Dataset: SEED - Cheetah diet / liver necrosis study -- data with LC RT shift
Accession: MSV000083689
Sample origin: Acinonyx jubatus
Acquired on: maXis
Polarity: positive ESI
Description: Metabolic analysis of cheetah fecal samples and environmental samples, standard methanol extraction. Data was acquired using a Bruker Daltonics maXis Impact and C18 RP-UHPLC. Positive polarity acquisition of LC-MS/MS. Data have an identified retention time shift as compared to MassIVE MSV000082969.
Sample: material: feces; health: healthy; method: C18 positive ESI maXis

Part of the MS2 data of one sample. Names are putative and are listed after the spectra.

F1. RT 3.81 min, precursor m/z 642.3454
167.0825:10[C8H11N2O2+] 184.1086:11[C8H14N3O2+] 186.0876:17[C7H12N3O3+] 187.1082:35[C8H15N2O3+] 201.1237:21[C9H17N2O3+] 212.1031:96[C9H14N3O3+] 213.1066:10 229.1214:14[C13H15N3O+•] 238.1189:11[C11H16N3O3+] 283.1399:69 284.1425:13 343.1611:19 351.2043:12 397.2095:27[C18H29N4O6+] 414.2350:100 415.2389:22 511.2492:13[C22H35N6O8+ (C6H13NO2 lost)] 586.3316:22
F2. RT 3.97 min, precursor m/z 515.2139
86.0977:15 116.0703:7[C5H10NO2+] 120.0812:85[C8H10N+] 159.0899:9 166.0862:42[C9H12NO2+] 167.0900:11 171.1147:9 189.1030:9[C11H13N2O+] 201.1221:24 207.1127:15[C11H15N2O2+] 215.1384:7[C10H19N2O3+] 229.1152:7[C5H17N4O6+] 235.1073:100[C12H15N2O3+] 236.1114:17 253.1187:28[C12H17N2O4+] 263.1035:25[C13H15N2O4+] 286.1367:13 350.1357:7[C16H20N3O6+ (C9H11NO2 lost)]
F3. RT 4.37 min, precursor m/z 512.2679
126.0223:20[C2H8NO3S+] 199.1479:8[C15H19+] 208.0638:6[C7H14NO4S+] 209.1327:100[C16H17+] 210.1360:17 211.1453:6 223.1473:5[C17H19+] 227.1434:17[C16H19O+] 293.1913:8 315.2128:10 333.2218:41[C24H29O+ (C2H13NO6S lost)] 334.2249:9 335.2356:6 351.2318:33[C24H31O2+ (C2H11NO5S lost)] 352.2354:8 369.2414:5[C24H33O3+ (C2H9NO4S lost)] 458.2345:9 476.2466:18[C26H38NO5S+ (2 H2O lost)]
F4. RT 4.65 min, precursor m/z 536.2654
126.0213:9[C2H8NO3S+] 148.0042:96[C2H7NNaO3S+] 150.0000:6[C7H4NOS+] 254.1981:8 255.2088:6 375.2302:10 393.2415:16 394.2471:7 411.2508:100[C24H36NaO4+ (C2H7NO3S lost)] 412.2529:31 461.2544:6 479.2630:7 480.2619:8 500.2442:16 501.2501:6 518.2554:36[C26H41NNaO6S+ (H2O lost)] 519.2598:6 536.2620:28[C26H43NNaO7S+ (precursor)]
F5. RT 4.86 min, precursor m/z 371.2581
143.0860:13[C11H11+] 145.1015:10[C11H13+] 155.0854:12[C12H11+] 157.1007:18[C12H13+] 159.1167:14[C12H15+] 169.1017:21[C13H13+] 171.1149:11 183.1172:15[C14H15+ (C10H20O3 lost)] 185.1325:12[C14H17+ (C10H18O3 lost)] 197.1320:40[C15H17+ (C9H18O3 lost)] 198.1380:13 211.1480:22[C16H19+ (C8H16O3 lost)] 252.1870:12[C19H24+•] 299.2000:11[C20H27O2+ (C4H8O lost)] 311.2015:21[C21H27O2+ (C3H8O lost)] 353.2472:100[C24H33O2+ (H2O lost)] 354.2507:20 371.2581:27[C24H35O3+ (precursor)]
F6. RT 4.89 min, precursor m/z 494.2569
126.0219:43[C2H8NO3S+] 155.0853:17[C12H11+] 173.0954:11[C12H13O+] 183.1166:12[C14H15+] 197.1326:12[C15H17+] 208.0628:8 209.1321:100[C16H17+] 210.1363:19 227.1430:18[C16H19O+] 275.1803:8 293.1885:12 315.2071:10 333.2211:48[C24H29O+ (C2H11NO5S lost)] 334.2234:12 351.2333:32[C24H31O2+ (C2H9NO4S lost)] 352.2339:9 476.2481:28[C26H38NO5S+ (H2O lost)] 477.2512:8
F7. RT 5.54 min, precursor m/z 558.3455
126.0222:23[C2H8NO3S+] 145.1013:17[C11H13+] 159.1179:17[C12H15+] 241.1946:20[C18H25+] 250.1084:17[C13H16NO4+] 253.1951:38[C19H25+] 281.2264:19[C21H29+] 355.2623:24 357.2782:100[C24H37O2+] 358.2829:28 377.2845:18[C27H37O+ (C2H15NO6S lost)] 379.2980:30 502.3006:99 503.3036:26 504.3132:89[C29H46NO4S+ (3 H2O lost)] 505.3192:27 516.2116:20 534.2170:18
F8. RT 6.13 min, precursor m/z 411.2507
109.1012:2[C8H13+] 119.0860:2[C9H11+] 121.1016:2[C9H13+] 135.1158:2 145.1016:5[C11H13+] 147.1186:2 159.1172:2[C12H15+] 161.1342:2 197.1327:4[C15H17+] 211.1487:2[C16H19+] 213.1658:2 251.1803:3[C19H23+ (C5H13NaO4 lost)] 309.2557:6 310.2621:2 327.2623:2 355.2645:4 395.2963:5 411.2501:100[C24H36NaO4+ (precursor)]
F9. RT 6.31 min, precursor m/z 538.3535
120.0814:43[C8H10N+] 145.1017:26[C11H13+] 149.1328:19[C11H17+] 166.0867:62[C9H12NO2+] 201.1634:12[C15H21+] 213.1646:11[C16H21+] 215.1784:19 227.1794:11[C17H23+] 245.1554:10 309.2578:100[C23H33+] 310.2614:30 319.2448:10 337.2518:29[C24H33O+] 355.2633:58[C24H35O2+ (C9H13NO3 lost)] 356.2661:15 449.2572:12[C28H35NO4+•] 504.3482:14 538.3510:21[C33H48NO5+ (precursor)]
F10. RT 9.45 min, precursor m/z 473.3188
153.0014:4 162.9079:5 249.0679:28[C13H14O3P+] 305.1292:58[C17H22O3P+ (C12H24 lost)] 306.1334:4 361.1925:100[C21H30O3P+ (C8H16 lost)] 362.1955:24 363.2005:5 417.2528:13 418.2560:5

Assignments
F1 (642.3454): Ion C28H48N7O10+, likely [M+H]+ of C28H47N7O10; structure open.
F2 (515.2139): Ion C25H31N4O8+, likely [M+H]+ of C25H30N4O8; structure open. Class: Polypeptides. Confidence 0.96.
Ranked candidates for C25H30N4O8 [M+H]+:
NC(CC(=O)O)C(=O)NC(Cc1ccccc1)C(=O)NC(CO)C(=O)NC(Cc1ccccc1)C(=O)O (in silico): 0.17
NC(Cc1ccccc1)C(=O)NC(CC(=O)O)C(=O)NC(CO)C(=O)NC(Cc1ccccc1)C(=O)O (in silico): 0.05
none of these: 0.78
F3 (512.2679): Ion C26H42NO7S+, likely [M+H]+ of C26H41NO7S; structure open. Class: Steroids and steroid derivatives. Confidence 0.77.
Ranked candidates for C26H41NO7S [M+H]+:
CC(CCC(=O)NCCS(=O)(=O)O)C1CCC2C3C(O)CC4=CC(=O)CCC4(C)C3CC(O)C12C (in silico): 0.11
none of these: 0.89
F4 (536.2654): C26H43NO7S, [M+Na]+: CC(CCC(=O)NCCS(=O)(=O)O)C1CCC2C3C(O)CC4CC(=O)CCC4(C)C3CC(O)C12C or an isomer (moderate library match).
F5 (371.2581): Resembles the [M+H-2H2O]+ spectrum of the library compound (CC(CCC(=O)O)C1CCC2(O)C3C(O)CC4CC(O)CCC4(C)C3CCC12C, m/z 373.2737); the precursor differs by -H2. Ion formula C24H35O3+. Treat the relationship as a lead only.
F6 (494.2569): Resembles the [M+H-H2O]+ spectrum of taurohyocholic acid (CC(CCC(=O)NCCS(=O)(=O)O)C1CCC2C3C(O)C(O)C4CC(O)CCC4(C)C3CCC12C, m/z 498.2884); the precursor differs by -H4. That gives C26H40NO6S+. The link is tentative.
F7 (558.3455): Ion C29H52NO7S+, likely [M+H]+ of C29H51NO7S; structure open. Class: Steroids and steroid derivatives.
Ranked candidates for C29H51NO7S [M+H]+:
CC(CCCC(C)C1CCC2C3C(O)CC4CC(O)CCC4(C)C3CC(O)C12C)C(=O)NCCS(=O)(=O)O: 0.16
CC(CCCC(C)C1CCC2C3C(O)CC4CC(O)CC(O)C4(C)C3CCC12C)C(=O)NCCS(=O)(=O)O: 0.03
none of these: 0.81
F8 (411.2507): Composition C24H36NaO4+; not identified further. Class: Steroids and steroid derivatives.
F9 (538.3535): Ion C33H48NO5+, likely [M+H]+ of C33H47NO5; structure open. Class: Steroids and steroid derivatives. Confidence 0.90.
Ranked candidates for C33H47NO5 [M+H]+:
CC(CCC(=O)NC(Cc1ccccc1)C(=O)O)C1CCC2C3CCC4CC(O)CCC4(C)C3CC(=O)C12C (in silico): 0.18
none of these: 0.82
F10 (473.3188): Ion C29H46O3P+, likely [M+H]+ of C29H45O3P; structure open. Class: Benzene and substituted derivatives.
Ranked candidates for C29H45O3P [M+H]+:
CC(C)(C)c1ccc(OP(C)(=O)Oc2ccc(C(C)(C)C)cc2C(C)(C)C)c(C(C)(C)C)c1: 0.25
bis(2,4-ditert-butylphenyl) methyl phosphite, COP(Oc1ccc(C(C)(C)C)cc1C(C)(C)C)Oc1ccc(C(C)(C)C)cc1C(C)(C)C: 0.14
Cc1cc(C(C)(C)C)c(OP(O)Oc2ccc(C(C)(C)C)cc2C(C)(C)C)c(C(C)(C)C)c1: 0.11
none of these: 0.50
